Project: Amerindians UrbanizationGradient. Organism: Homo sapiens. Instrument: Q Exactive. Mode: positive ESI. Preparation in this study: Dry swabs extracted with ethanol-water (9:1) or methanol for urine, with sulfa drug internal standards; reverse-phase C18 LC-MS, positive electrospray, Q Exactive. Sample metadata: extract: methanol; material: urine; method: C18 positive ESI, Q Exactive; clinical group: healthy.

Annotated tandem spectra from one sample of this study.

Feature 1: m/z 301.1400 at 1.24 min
# BIG PEAKS (>30%)
137.0598 [C8H9O2+],130.0501 [C5H8NO3+],172.0971 [C8H14NO3+],84.0447 [C4H6NO+],85.0287 [C4H5O2+],129.0660 [C5H9N2O2+],154.0865 [C8H12NO2+],109.0650 [C7H9O+],127.0755 [C7H11O2+],209.1290 [C11H17N2O2+ loss of C2H4O4],167.1183 [C9H15N2O+],81.0702 [C6H9+],147.0766 [C5H11N2O3+]
# MID-SIZE PEAKS (10-30%)
126.0915 [C7H12NO+]
ID: Ion formula C13H21N2O6+; adduct and structure open. Class: Carboxylic acids and derivatives.

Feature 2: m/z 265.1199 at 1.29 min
# BIG PEAKS (>30%)
130.0502 [C5H8NO3+]
# MID-SIZE PEAKS (10-30%)
84.0447 [C4H6NO+],132.0446 [C8H6NO+],91.0544 [C7H7+],136.0760 [C8H10NO+],129.0660 [C5H9N2O2+],247.0867,147.0767 [C5H11N2O3+],198.0509
# SMALL PEAKS (<10%)
162.0553 [C9H8NO2+],120.0445 [C7H6NO+],83.0607 [C4H7N2+],105.0338,101.0711
ID: Ion formula probably C13H17N2O4+.

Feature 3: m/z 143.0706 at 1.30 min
# BIG PEAKS (>30%)
69.0704 [C5H9+ loss of C2H2O3],84.9600,97.0650 [C6H9O+ loss of CH2O2],143.0706 [C7H11O3+ (precursor)]
# MID-SIZE PEAKS (10-30%)
72.0812,79.0546 [C6H7+ loss of CH2O2 + H2O],73.0652 [C4H9O+ loss of C3H2O2],125.0236,126.0915,102.9704,55.0548 [C4H7+ loss of C3H4O3]
# SMALL PEAKS (<10%)
79.0182 [C5H3O+ loss of C2H8O2],125.0599 [C7H9O2+ loss of H2O],101.0235 [C4H5O3+ loss of C3H6]
ID: Ion formula C7H11O3+; adduct and structure open.
Possible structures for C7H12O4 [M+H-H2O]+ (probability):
  pimelic acid, O=C(O)CCCCCC(=O)O, p=0.16
  other, p=0.84

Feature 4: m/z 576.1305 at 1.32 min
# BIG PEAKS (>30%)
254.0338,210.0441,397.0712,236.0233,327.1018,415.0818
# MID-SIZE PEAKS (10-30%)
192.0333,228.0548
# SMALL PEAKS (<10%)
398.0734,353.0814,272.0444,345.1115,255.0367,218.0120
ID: Not annotated.

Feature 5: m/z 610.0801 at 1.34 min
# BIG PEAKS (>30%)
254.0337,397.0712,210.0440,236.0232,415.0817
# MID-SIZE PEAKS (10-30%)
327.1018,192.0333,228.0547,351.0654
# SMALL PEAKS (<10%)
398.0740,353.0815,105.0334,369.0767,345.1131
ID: Unknown.

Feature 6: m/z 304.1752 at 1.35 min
# BIG PEAKS (>30%)
304.1751 [C14H26NO6+ (precursor)],85.0286 [C4H5O2+],125.0599 [C7H9O2+],143.0704 [C7H11O3+]
# MID-SIZE PEAKS (10-30%)
60.0813 [C3H10N+],227.0918 [C11H15O5+ loss of C3H11NO],245.1021 [C11H17O6+ loss of C3H9N],161.0811 [C7H13O4+]
# SMALL PEAKS (<10%)
115.0755 [C6H11O2+],97.0649 [C6H9O+],69.0703 [C5H9+],144.1021 [C7H14NO2+],244.0276,276.1342
ID: CAR 7:1;O2, C14H25NO6, [M+H]+; acylcarnitine by its class-specific fragments.

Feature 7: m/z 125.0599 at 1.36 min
# BIG PEAKS (>30%)
79.0181 [C5H3O+ loss of C2H6O],79.0545 [C6H7+ loss of CH2O2],69.0703 [C5H9+ loss of C2O2],97.0286 [C5H5O2+ loss of C2H4],84.9599,81.0338 [C5H5O+ loss of C2H4O],97.0650 [C6H9O+ loss of CO],125.0598 [C7H9O2+ (precursor)]
# MID-SIZE PEAKS (10-30%)
69.0339 [C4H5O+ loss of C3H4O],55.0184 [C3H3O+ loss of C4H6O],81.0701 [C6H9+ loss of CO2],83.0494 [C5H7O+ loss of C2H2O],55.0548 [C4H7+ loss of C3H2O2],107.0492 [C7H7O+ loss of H2O]
ID: Ion formula C7H9O2+; adduct and structure open. Possibly an in-source product of 6.

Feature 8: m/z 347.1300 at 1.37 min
# BIG PEAKS (>30%)
171.0995 [C7H16NaO3+],347.1317 [C13H24NaO9+ (precursor)]
# MID-SIZE PEAKS (10-30%)
85.0286 [C4H5O2+],153.0913 [C9H13O2+]
# SMALL PEAKS (<10%)
135.0806 [C9H11O+],93.0699 [C7H9+],107.0856 [C8H11+],106.0501,105.0337,153.0556,86.0964,172.1028,60.0812,199.0215
ID: Likely formula C13H24O9 ([M+Na]+, ion C13H24NaO9+).

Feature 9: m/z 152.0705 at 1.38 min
# BIG PEAKS (>30%)
110.0602 [C6H8NO+ loss of C2H2O]
# MID-SIZE PEAKS (10-30%)
93.0701 [C7H9+ loss of CHNO2],134.0602 [C8H8NO+ loss of H2O],79.0545 [C6H7+ loss of C2H3NO2],107.0493 [C7H7O+ loss of CH3NO],152.0706 [C8H10NO2+ (precursor)],107.0857
# SMALL PEAKS (<10%)
125.0600 [C7H9O2+ loss of HCN],95.0493 [C6H7O+ loss of C2H3NO],135.0804,135.0443 [C8H7O2+ loss of NH3],123.0807,81.0701 [C6H9+ loss of C2HNO2],109.0650 [C7H9O+ loss of HNCO]
ID: Ion formula C8H10NO2+; adduct and structure open.

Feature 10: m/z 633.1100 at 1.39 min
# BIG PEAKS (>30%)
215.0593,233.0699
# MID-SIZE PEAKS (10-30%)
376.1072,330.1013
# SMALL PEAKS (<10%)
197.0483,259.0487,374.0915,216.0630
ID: Not annotated.

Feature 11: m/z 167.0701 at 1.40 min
# BIG PEAKS (>30%)
69.0703 [C5H9+ loss of C4H2O3],125.0598 [C7H9O2+ loss of C2H2O],93.0700 [C7H9+ loss of C2H2O3],107.0856,79.0545 [C6H7+ loss of C3H4O3],97.0649 [C6H9O+ loss of C3H2O2],68.9975 [C3HO2+ loss of C6H10O]
# MID-SIZE PEAKS (10-30%)
143.0704,121.0649 [C8H9O+ loss of CH2O2],139.0755 [C8H11O2+ loss of CO],111.0805 [C7H11O+ loss of C2O2],149.0963,121.1012,84.9599
ID: Ion formula C9H11O3+; adduct and structure open.

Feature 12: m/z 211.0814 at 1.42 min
# BIG PEAKS (>30%)
211.0826 [C8H11N4O3+ (precursor)]
# MID-SIZE PEAKS (10-30%)
154.0613 [C6H8N3O2+ loss of C2H3NO],126.0663 [C5H8N3O+ loss of C3H3NO2]
# SMALL PEAKS (<10%)
105.0336,196.0592 [C7H8N4O3+•],96.0445 [C5H6NO+],135.0441,83.0607 [C4H7N2+],193.0996,133.1013,95.0492 [C6H7O+],165.1028,151.0755,165.0909
ID: Likely formula C8H10N4O3 ([M+H]+, ion C8H11N4O3+).
Possible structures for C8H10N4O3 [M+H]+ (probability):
  1,3,7-trimethyluric acid, Cn1c(=O)c2c(nc(O)n2C)n(C)c1=O, p=0.35
  1,7,9-trimethyl-3H-purine-2,6,8-trione, Cn1c(=O)[nH]c2c(c1=O)n(C)c(=O)n2C, p=0.18
  1,3,9-trimethyluric acid, Cn1c(=O)c2[nH]c(=O)n(C)c2n(C)c1=O, p=0.15
  other, p=0.32

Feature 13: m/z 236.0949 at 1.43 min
# BIG PEAKS (>30%)
69.0703 [C5H9+],115.0755 [C6H11O2+],97.0649 [C6H9O+],219.0690 [C9H15O4S+ loss of NH3],131.0527 [C6H11OS+],130.0500 [C5H8NO3+],177.0581 [C7H13O3S+ loss of C2H5NO]
# MID-SIZE PEAKS (10-30%)
87.0265 [C4H7S+],105.0007 [C3H5O2S+],152.0708 [C8H10NO2+ loss of CH8O2S],75.0266 [C3H7S+],73.0651 [C4H9O+],208.0607,236.0929 [C9H18NO4S+ (precursor)]
ID: Likely formula C9H17NO4S ([M+H]+, ion C9H18NO4S+). Class: Carboxylic acids and derivatives.
Possible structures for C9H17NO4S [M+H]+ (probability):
  6-(2-amino-2-carboxyethyl)sulfanylhexanoic acid, NC(CSCCCCCC(=O)O)C(=O)O, p=0.38
  other, p=0.62

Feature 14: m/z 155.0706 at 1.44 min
# BIG PEAKS (>30%)
81.0701 [C6H9+ loss of C2H2O3],109.0649 [C7H9O+ loss of CH2O2],111.0442 [C6H7O2+ loss of C2H4O],155.0705 [C8H11O3+ (precursor)],95.0856,150.0076,137.0599 [C8H9O2+ loss of H2O],85.0650 [C5H9O+ loss of C3H2O2],56.9654
# MID-SIZE PEAKS (10-30%)
67.0547 [C5H7+ loss of C3H4O3],138.0915,93.0700 [C7H9+ loss of CH2O3],127.0755 [C7H11O2+ loss of CO],95.0493 [C6H7O+ loss of C2H4O2]
ID: Ion formula C8H11O3+; adduct and structure open.

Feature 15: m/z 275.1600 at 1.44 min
# BIG PEAKS (>30%)
111.0806 [C7H11O+],130.0500 [C5H8NO3+],147.0766 [C5H11N2O3+],129.0659 [C5H9N2O2+]
# MID-SIZE PEAKS (10-30%)
84.0446 [C4H6NO+],257.1498 [C12H21N2O4+ loss of H2O],85.0286 [C4H5O2+],128.1071 [C7H14NO+],101.0710 [C4H9N2O+],83.0858 [C6H11+],105.0337 [C7H5O+],208.0057,83.0607 [C4H7N2+]
# SMALL PEAKS (<10%)
240.1233 [C12H18NO4+ loss of H2O + NH3]
ID: Likely formula C12H22N2O5 ([M+H]+, ion C12H23N2O5+). Class: Carboxylic acids and derivatives.
Possible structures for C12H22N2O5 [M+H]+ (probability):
  N(2)-(3-hydroxy-3-methylhexanoyl)-glutamine, CCCC(C)(O)CC(=O)NC(CCC(N)=O)C(=O)O, p=0.06
  5-amino-2-(3-hydroxyheptanoylamino)-5-oxopentanoic acid, CCCCC(O)CC(=O)NC(CCC(N)=O)C(=O)O (in silico), p=0.04
  other, p=0.90

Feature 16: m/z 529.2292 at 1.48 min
# BIG PEAKS (>30%)
130.0500 [C5H8NO3+]
# MID-SIZE PEAKS (10-30%)
265.1180 [C13H17N2O4+],129.0660 [C5H9N2O2+],136.0759 [C8H10NO+],147.0766 [C5H11N2O3+],84.0446 [C4H6NO+]
# SMALL PEAKS (<10%)
248.0917 [C13H14NO4+],91.0543 [C7H7+],247.1079 [C13H15N2O3+],287.1001 [C10H15N4O6+],101.0711,83.0606
ID: Ion formula C26H33N4O8+; adduct and structure open. Class: Carboxylic acids and derivatives.
Possible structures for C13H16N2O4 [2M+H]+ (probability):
  Phenylacetylglutamine, NC(=O)CCC(NC(=O)Cc1ccccc1)C(=O)O, p=0.30
  other, p=0.70

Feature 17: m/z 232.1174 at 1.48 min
# BIG PEAKS (>30%)
154.0865 [C8H12NO2+ loss of C2H6O3],172.0970 [C8H14NO3+ loss of C2H4O2]
# MID-SIZE PEAKS (10-30%)
155.0705 [C8H11O3+ loss of C2H7NO2],85.0286 [C4H5O2+]
# SMALL PEAKS (<10%)
137.0599 [C8H9O2+ loss of C2H9NO3],109.0650 [C7H9O+],215.0919 [C10H15O5+ loss of NH3],86.0966 [C5H12N+],197.0810 [C10H13O4+ loss of H2O + NH3],151.0756 [C9H11O2+ loss of CH7NO3],214.1078 [C10H16NO4+ loss of H2O],91.0544 [C7H7+],179.0706 [C10H11O3+ loss of 2 H2O + NH3],169.0862
ID: Ion formula C10H18NO5+; adduct and structure open.

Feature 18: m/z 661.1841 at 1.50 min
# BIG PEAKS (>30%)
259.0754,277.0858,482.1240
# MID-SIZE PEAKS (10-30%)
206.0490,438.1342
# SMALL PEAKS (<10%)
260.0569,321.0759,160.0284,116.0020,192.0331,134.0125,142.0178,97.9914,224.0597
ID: Unknown.

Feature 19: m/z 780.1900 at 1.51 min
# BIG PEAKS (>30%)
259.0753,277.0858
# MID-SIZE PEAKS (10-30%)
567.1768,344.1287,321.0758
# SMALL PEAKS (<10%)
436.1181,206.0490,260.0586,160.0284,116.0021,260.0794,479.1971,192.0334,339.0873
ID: Unassigned.

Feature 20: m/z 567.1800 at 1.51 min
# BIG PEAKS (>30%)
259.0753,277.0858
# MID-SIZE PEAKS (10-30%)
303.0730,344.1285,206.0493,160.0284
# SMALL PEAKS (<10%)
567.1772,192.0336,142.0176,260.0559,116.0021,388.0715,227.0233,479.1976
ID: Not annotated.

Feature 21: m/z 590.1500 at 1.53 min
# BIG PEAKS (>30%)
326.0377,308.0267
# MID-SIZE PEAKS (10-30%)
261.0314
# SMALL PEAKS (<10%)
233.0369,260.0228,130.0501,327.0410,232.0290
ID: Unknown.

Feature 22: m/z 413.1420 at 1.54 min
# BIG PEAKS (>30%)
136.0620 [C5H6N5+ protonated adenine],162.0413 [C6H4N5O+],281.0992 [C10H13N6O4+ (*n1cnc2c(NC(=O)NC(C(=O)O)C(C)O)ncnc21)]
# MID-SIZE PEAKS (10-30%)
120.0657 [C4H10NO3+ (*NC(C(=O)O)C(C)O)],325.0636
# SMALL PEAKS (<10%)
118.0653,208.0058,105.0336,282.1021
ID: [M+H]+ of N6-Threonylcarbamoyladenosine (C15H20N6O8); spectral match. CC(O)C(NC(=O)Nc1ncnc2c1ncn2C1OC(CO)C(O)C1O)C(=O)O

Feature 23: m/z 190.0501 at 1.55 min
# BIG PEAKS (>30%)
162.0552 [C9H8NO2+ loss of CO],190.0501 [C10H8NO3+ (precursor)]
# MID-SIZE PEAKS (10-30%)
120.0809,144.1021,72.0811
# SMALL PEAKS (<10%)
81.0337 [C5H5O+],163.0587
ID: Likely formula C10H7NO3 ([M+H]+, ion C10H8NO3+).
Possible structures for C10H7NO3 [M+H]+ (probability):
  Kynurenic acid, O=C(O)c1cc(=O)c2ccccc2[nH]1, p=0.30
  8-hydroxy-2-quinolinecarboxylic acid, O=C(O)c1ccc2cccc(O)c2n1, p=0.05
  other, p=0.65

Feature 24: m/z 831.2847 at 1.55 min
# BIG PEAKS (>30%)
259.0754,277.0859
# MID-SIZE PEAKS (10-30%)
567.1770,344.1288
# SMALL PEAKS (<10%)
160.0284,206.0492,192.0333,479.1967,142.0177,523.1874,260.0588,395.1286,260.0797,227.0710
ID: No annotation.

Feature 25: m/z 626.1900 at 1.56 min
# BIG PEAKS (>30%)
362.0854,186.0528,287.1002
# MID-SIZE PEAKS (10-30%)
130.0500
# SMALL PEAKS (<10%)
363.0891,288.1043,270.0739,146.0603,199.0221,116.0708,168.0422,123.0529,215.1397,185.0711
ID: Unknown.

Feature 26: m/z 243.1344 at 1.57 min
# BIG PEAKS (>30%)
130.0500 [C5H8NO3+]
# MID-SIZE PEAKS (10-30%)
147.0766 [C5H11N2O3+ loss of C6H8O],69.0703 [C5H9+],84.0446 [C4H6NO+],129.0660 [C5H9N2O2+],85.0286 [C4H5O2+],114.0915 [C6H12NO+],243.1345 [C11H19N2O4+ (precursor)],226.1078 [C11H16NO4+ loss of NH3]
# SMALL PEAKS (<10%)
101.0710 [C4H9N2O+],97.0649 [C6H9O+],83.0606 [C4H7N2+],185.0811 [C9H13O4+ loss of C2H6N2],197.1287
ID: Likely formula C11H18N2O4 ([M+H]+, ion C11H19N2O4+). Class: Carboxylic acids and derivatives.

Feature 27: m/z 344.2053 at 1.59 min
# BIG PEAKS (>30%)
85.0286 [C4H5O2+],344.2075 [C17H30NO6+ (precursor)]
# MID-SIZE PEAKS (10-30%)
165.0913 [C10H13O2+],116.0707 [C5H10NO2+],60.0813 [C3H10N+],109.0649 [C7H9O+],147.0807 [C10H11O+]
# SMALL PEAKS (<10%)
57.0340 [C3H5O+],144.1021 [C7H14NO2+],168.1022 [C9H14NO2+],183.1015 [C10H15O3+],70.0655 [C4H8N+],86.0966 [C5H12N+],137.0962 [C9H13O+]
ID: [M+H]+ of CAR 10:2;O2, C17H29NO6 (rule-based lipid annotation).

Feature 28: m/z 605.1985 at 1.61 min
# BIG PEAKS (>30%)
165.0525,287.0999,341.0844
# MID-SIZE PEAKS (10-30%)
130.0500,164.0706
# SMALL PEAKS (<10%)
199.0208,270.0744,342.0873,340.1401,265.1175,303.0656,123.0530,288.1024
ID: Not annotated.

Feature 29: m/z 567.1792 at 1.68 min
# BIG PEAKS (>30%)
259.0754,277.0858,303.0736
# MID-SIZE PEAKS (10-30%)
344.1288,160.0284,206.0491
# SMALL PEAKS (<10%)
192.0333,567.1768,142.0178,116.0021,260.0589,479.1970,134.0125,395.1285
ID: No confident match or formula.

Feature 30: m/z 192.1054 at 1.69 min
# BIG PEAKS (>30%)
69.0703 [C5H9+],175.0789 [C8H15O2S+ loss of NH3],115.0755 [C6H11O2+ loss of C2H7NS]
# MID-SIZE PEAKS (10-30%)
61.0111 [C2H5S+],97.0649 [C6H9O+ loss of C2H9NOS],146.0602,73.0651 [C4H9O+],91.0543 [C7H7+]
# SMALL PEAKS (<10%)
87.0264 [C4H7S+],161.0417,176.0821,170.0471,129.0370
ID: Ion formula C8H18NO2S+; adduct and structure open.

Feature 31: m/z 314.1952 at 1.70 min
# BIG PEAKS (>30%)
85.0286 [C4H5O2+],314.1957 [C16H28NO5+ (precursor)]
# MID-SIZE PEAKS (10-30%)
93.0700 [C7H9+],60.0813 [C3H10N+],153.0912 [C9H13O2+],135.0806 [C9H11O+],237.1124 [C13H17O4+ loss of C3H11NO]
# SMALL PEAKS (<10%)
107.0857 [C8H11+],144.1021 [C7H14NO2+],255.1225
ID: Level 3: CAR 9:2;O | C16H27NO5 | [M+H]+.

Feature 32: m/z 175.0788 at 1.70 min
# BIG PEAKS (>30%)
69.0703 [C5H9+]
# MID-SIZE PEAKS (10-30%)
61.0112 [C2H5S+],73.0652 [C4H9O+],115.0755 [C6H11O2+ loss of C2H4S],97.0649 [C6H9O+ loss of C2H6OS]
# SMALL PEAKS (<10%)
130.0653,86.0966,87.0265 [C4H7S+ loss of C4H8O2]
ID: Ion formula C8H15O2S+; adduct and structure open.

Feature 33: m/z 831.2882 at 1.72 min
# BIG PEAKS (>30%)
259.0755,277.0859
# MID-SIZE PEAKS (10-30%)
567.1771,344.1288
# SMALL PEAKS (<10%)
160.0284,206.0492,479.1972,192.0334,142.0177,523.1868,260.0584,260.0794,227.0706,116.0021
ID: Unassigned.
